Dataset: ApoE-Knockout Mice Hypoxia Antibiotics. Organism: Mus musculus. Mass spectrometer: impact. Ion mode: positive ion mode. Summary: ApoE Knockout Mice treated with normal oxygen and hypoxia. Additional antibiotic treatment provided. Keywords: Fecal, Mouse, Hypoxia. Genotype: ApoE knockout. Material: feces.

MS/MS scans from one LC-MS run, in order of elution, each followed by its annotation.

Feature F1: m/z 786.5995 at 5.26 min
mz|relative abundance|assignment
86.096|3|
124.998|4|
146.983|5|C4H4O4P+
184.074|100|C5H15NO4P+
185.075|6|
403.280|4|
407.326|11|
425.339|12|
784.577|5|
786.600|5|C44H85NO8P+ precursor
Interpretation: The ion is C44H85NO8P+. (p = 0.99)

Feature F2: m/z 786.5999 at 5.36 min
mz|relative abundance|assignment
146.982|9|
184.074|100|C5H15NO4P+
185.078|9|
407.329|14|
425.337|11|
783.565|4|
784.582|3|
Interpretation: The ion is C44H85NO8P+. (p = 0.98)

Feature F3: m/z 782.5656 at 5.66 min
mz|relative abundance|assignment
133.106|5|
146.982|100|C2H5NaO4P+
164.993|8|C2H7NaO5P+
184.074|68|
185.081|6|C9H13O4+
239.240|7|
247.237|5|
265.249|5|C16H34NaO+
445.278|6|
467.254|8|C23H41NaO6P+
468.252|7|C22H40NNaO6P+
577.518|36|
578.518|13|
597.488|11|
599.500|41|
600.404|6|
600.501|17|
601.516|7|
723.493|36|C39H73NaO8P+
724.490|17|C38H72NNaO8P+
725.505|9|C39H75NaO8P+
782.559|47|
Interpretation: Likely formula C42H82NO8P ([M+Na]+, ion C42H82NNaO8P+). (p = 0.94)

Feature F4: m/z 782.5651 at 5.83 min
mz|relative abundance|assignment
112.114|3|
124.999|4|
126.022|4|
143.089|3|
146.982|39|C2H5NaO4P+
164.995|8|
184.074|100|
185.073|5|
317.240|3|
337.264|4|
426.344|3|
524.498|7|
577.518|7|
578.526|3|
579.511|4|
599.497|15|
600.500|5|
723.495|14|C39H73NaO8P+
724.491|5|C38H72NNaO8P+
780.528|4|
782.567|16|C42H82NNaO8P+ precursor
Interpretation: The ion is C42H82NNaO8P+. (p = 0.97)

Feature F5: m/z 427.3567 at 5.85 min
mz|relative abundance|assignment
85.029|10|C4H5O2+
97.066|15|C6H9O+
105.070|11|C8H9+
109.064|13|C7H9O+
137.095|27|C9H13O+
144.097|8|
149.097|26|C10H13O+
159.116|8|C12H15+
161.133|8|C12H17+
163.115|15|
165.092|100|C10H13O2+
166.092|9|
175.115|8|
177.090|19|C11H13O2+
177.128|11|C12H17O+
187.110|8|
190.101|8|
191.108|15|C12H15O2+
203.105|11|
205.125|18|
385.339|11|
408.340|7|
Interpretation: The ion is C29H47O2+. (p = 0.94).
Candidates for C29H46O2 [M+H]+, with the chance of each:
- CC(C)=CCCC(C)=CCCC(C)CCCC1(C)CCc2c(C)c(O)c(C)c(C)c2O1 0.48
- other 0.52

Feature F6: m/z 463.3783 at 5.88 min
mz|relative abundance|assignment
109.101|9|C8H13+
137.097|7|C9H13O+
149.097|17|C10H13O+
149.134|5|
163.114|12|
165.092|100|C10H13O2+
166.096|15|
173.096|6|C12H13O+
175.113|5|C12H15O+
177.091|15|C11H13O2+
189.090|6|C12H13O2+
191.106|18|C12H15O2+
191.148|5|
192.111|6|
199.114|5|C14H15O+
203.108|21|C13H15O2+
203.143|7|C14H19O+
205.123|29|C13H17O2+
219.138|10|C14H19O2+
231.138|7|C15H19O2+
233.155|5|C15H21O2+
427.356|12|C29H47O2+
Interpretation: Likely formula C29H50O4 ([M+H]+, ion C29H51O4+). (p = 0.96).
Candidates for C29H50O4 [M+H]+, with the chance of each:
- Cc1c(C)c2c(c(C)c1O)CCC(C)(CCCC(C)CCCC(C)(O)CCCC(C)(C)O)O2 0.22
- Cc1c(C)c2c(c(C)c1O)CCC(C)(CCCC(C)CC(O)CC(C)CCCC(C)(C)O)O2 0.05
- CC1=C(C)C(=O)C(CCC(C)(O)CCCC(C)CCCC(C)CCCC(C)CO)=C(C)C1=O 0.04
- other 0.69

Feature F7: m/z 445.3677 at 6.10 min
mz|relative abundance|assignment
121.062|6|
135.080|9|C9H11O+
137.097|9|C9H13O+
149.097|14|C10H13O+
163.112|13|C11H15O+
165.091|100|C10H13O2+
166.095|14|
175.115|10|
177.091|13|C11H13O2+
189.097|7|
190.096|7|
191.106|12|C12H15O2+
192.110|7|
201.126|6|C14H17O+
203.109|9|
205.123|19|C13H17O2+
213.124|7|
219.137|11|C14H19O2+
231.139|12|C15H19O2+
247.173|6|
359.289|5|
399.325|6|C27H43O2+
Interpretation: The ion is C29H49O3+. (p = 1.00).
Candidates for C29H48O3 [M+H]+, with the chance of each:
- Cc1c(C)c2c(c(C)c1O)CC(=O)C(C)(CCCC(C)CCCC(C)CCCC(C)C)O2 0.07
- Cc1c(C)c2c(c(C)c1O)CCC(C)(CCCC(C)CCCC(C)CCCC(C)C=O)O2 (in silico) 0.05
- other 0.88

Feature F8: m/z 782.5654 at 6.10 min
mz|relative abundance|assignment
86.097|7|C5H12N+
95.085|5|C7H11+
121.102|4|C9H13+
135.116|5|
146.983|100|C2H5NaO4P+
147.985|6|
164.993|14|C2H7NaO5P+
184.074|74|
185.077|6|
239.234|7|
467.254|7|C23H41NaO6P+
577.520|34|
578.516|11|
579.530|5|
597.491|5|
599.500|40|
600.503|26|
601.510|5|
723.492|38|C39H73NaO8P+
724.494|24|C38H72NNaO8P+
725.487|5|
782.563|51|C42H82NNaO8P+ precursor
Interpretation: Likely formula C42H82NO8P ([M+Na]+, ion C42H82NNaO8P+). (p = 0.94)

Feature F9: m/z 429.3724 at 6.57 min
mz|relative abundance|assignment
79.056|5|
85.028|4|C4H5O2+
99.048|5|
108.045|5|
135.042|5|
137.058|5|
137.097|18|C9H13O+
139.079|9|
149.139|4|
151.081|4|
151.114|4|
163.115|7|
164.073|6|
165.092|100|C10H13O2+
176.085|8|
189.126|10|C13H17O+
191.137|4|
205.122|10|C13H17O2+
206.128|7|
257.214|4|
311.302|5|
311.327|4|
Interpretation: The ion is C29H49O2+. (p = 0.98)

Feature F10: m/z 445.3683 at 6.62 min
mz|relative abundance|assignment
109.102|14|C8H13+
135.114|7|
139.074|7|C8H11O2+
149.097|9|C10H13O+
150.107|8|
158.114|7|
159.122|9|
164.083|38|
165.042|9|
165.091|100|C10H13O2+
166.094|11|
175.118|8|
177.094|12|
191.106|15|C12H15O2+
201.128|8|C14H17O+
204.102|10|
205.126|9|
206.112|10|
231.135|11|
428.363|15|
429.373|13|
442.302|7|
Interpretation: The ion is C29H49O3+. (p = 0.95)

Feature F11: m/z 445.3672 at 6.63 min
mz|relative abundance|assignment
105.070|16|C8H9+
121.103|14|
135.078|9|
149.096|13|C10H13O+
161.094|12|
164.085|33|
165.092|100|C10H13O2+
166.095|17|
191.107|21|C12H15O2+
200.118|10|
205.124|26|C13H17O2+
206.121|11|
207.137|8|C13H19O2+
216.119|11|
231.140|10|C15H19O2+
233.153|8|C15H21O2+
269.223|9|
343.291|8|
386.233|9|
409.351|9|C29H45O+
428.362|32|
429.365|23|
Interpretation: The ion is C29H49O3+. (p = 0.97)

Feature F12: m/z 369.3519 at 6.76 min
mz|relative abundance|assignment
91.054|29|C7H7+
95.085|43|C7H11+
105.071|62|C8H9+
107.087|31|C8H11+
109.101|31|C8H13+
119.085|25|C9H11+
121.103|36|C9H13+
123.116|20|C9H15+
133.102|31|C10H13+
135.117|38|C10H15+
147.117|100|C11H15+
159.118|23|C12H15+
161.133|83|C12H17+
163.146|15|
173.133|18|C13H17+
175.150|40|C13H19+
187.150|18|C14H19+
189.169|19|
201.164|19|C15H21+
203.182|19|
215.179|19|C16H23+
369.351|26|C27H45+ precursor
Interpretation: The ion is C27H45+. (p = 1.00)

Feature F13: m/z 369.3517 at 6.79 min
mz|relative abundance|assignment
91.054|35|C7H7+
93.070|17|C7H9+
95.085|35|C7H11+
105.069|37|C8H9+
107.085|22|C8H11+
109.101|58|C8H13+
119.086|40|C9H11+
121.102|26|C9H13+
123.116|19|C9H15+
133.102|38|C10H13+
135.117|42|C10H15+
145.102|21|C11H13+
147.118|100|C11H15+
148.123|16|
149.133|21|C11H17+
161.132|73|C12H17+
175.150|31|C13H19+
187.150|19|C14H19+
189.163|24|C14H21+
201.163|30|C15H21+
215.178|15|C16H23+
369.350|35|C27H45+ precursor
Interpretation: The ion is C27H45+. (p = 1.00)

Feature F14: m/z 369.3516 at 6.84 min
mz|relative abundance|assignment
93.070|20|C7H9+
95.086|29|C7H11+
105.070|30|C8H9+
107.085|18|C8H11+
109.100|49|C8H13+
119.086|37|C9H11+
121.101|20|C9H13+
123.118|18|C9H15+
133.102|23|C10H13+
135.117|35|C10H15+
147.118|100|C11H15+
148.120|14|
149.134|13|C11H17+
159.118|17|C12H15+
161.133|54|C12H17+
173.134|30|C13H17+
175.150|27|
201.165|15|C15H21+
203.183|13|
215.179|21|C16H23+
243.209|14|
369.350|23|C27H45+ precursor
Interpretation: The ion is C27H45+. (p = 1.00)

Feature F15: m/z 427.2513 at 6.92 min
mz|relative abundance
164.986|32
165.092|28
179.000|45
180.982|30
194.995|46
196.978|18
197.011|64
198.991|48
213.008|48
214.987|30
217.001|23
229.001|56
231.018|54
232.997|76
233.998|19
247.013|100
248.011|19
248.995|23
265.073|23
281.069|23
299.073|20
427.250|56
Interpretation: Unassigned.

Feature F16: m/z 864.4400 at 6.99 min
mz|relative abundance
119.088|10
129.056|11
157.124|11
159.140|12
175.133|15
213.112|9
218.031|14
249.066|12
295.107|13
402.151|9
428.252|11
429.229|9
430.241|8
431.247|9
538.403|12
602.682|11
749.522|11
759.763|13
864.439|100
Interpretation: Not annotated.

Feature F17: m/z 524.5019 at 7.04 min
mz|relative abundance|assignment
93.069|6|C7H9+
106.066|7|C7H8N+
135.119|6|
177.090|7|
184.072|14|
239.256|6|
239.965|6|
248.237|6|C17H30N+
250.203|7|
250.253|100|C17H32N+
251.257|28|
252.269|14|C17H34N+
254.244|6|
256.264|6|C16H34NO+
257.224|7|
264.269|43|C18H34N+
265.281|12|
268.264|14|C17H34NO+
269.271|7|
282.282|8|
506.471|7|
522.599|16|
Interpretation: Fragments are those of a ceramide. Mass fits Cer 33:1;O2, C33H65NO3, as [M+H]+.

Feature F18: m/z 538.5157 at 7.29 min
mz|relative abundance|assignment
80.049|8|C5H6N+
95.087|4|C7H11+
97.101|5|C7H13+
107.089|5|
110.104|4|
123.114|4|
177.086|4|
198.196|4|
223.212|4|
251.057|4|
252.269|10|C17H34N+
253.275|6|
260.766|5|
264.269|100|C18H34N+
265.272|24|
266.276|4|
278.277|4|
282.279|20|C18H36NO+
283.286|19|
299.308|4|
522.494|4|
536.349|4|
Interpretation: Cer 18:1;O2/16:0, C34H67NO3, [M+H]+; ceramide by its class-specific fragments.

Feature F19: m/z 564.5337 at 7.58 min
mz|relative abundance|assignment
93.068|9|
113.093|8|
157.126|7|
165.080|7|
178.791|9|
197.183|7|
240.279|7|
252.267|29|
264.270|100|C18H34N+
265.273|52|
266.276|10|
281.293|12|
282.281|34|C18H36NO+
299.315|17|
310.242|7|
310.305|13|
311.308|11|
327.345|9|
328.327|7|
376.976|7|
546.529|7|C36H68NO2+
562.496|11|
Interpretation: Head-group and chain ions give ceramide: Cer 18:1;O2/18:1, C36H69NO3, [M+H]+. Double-bond positions are not determined.
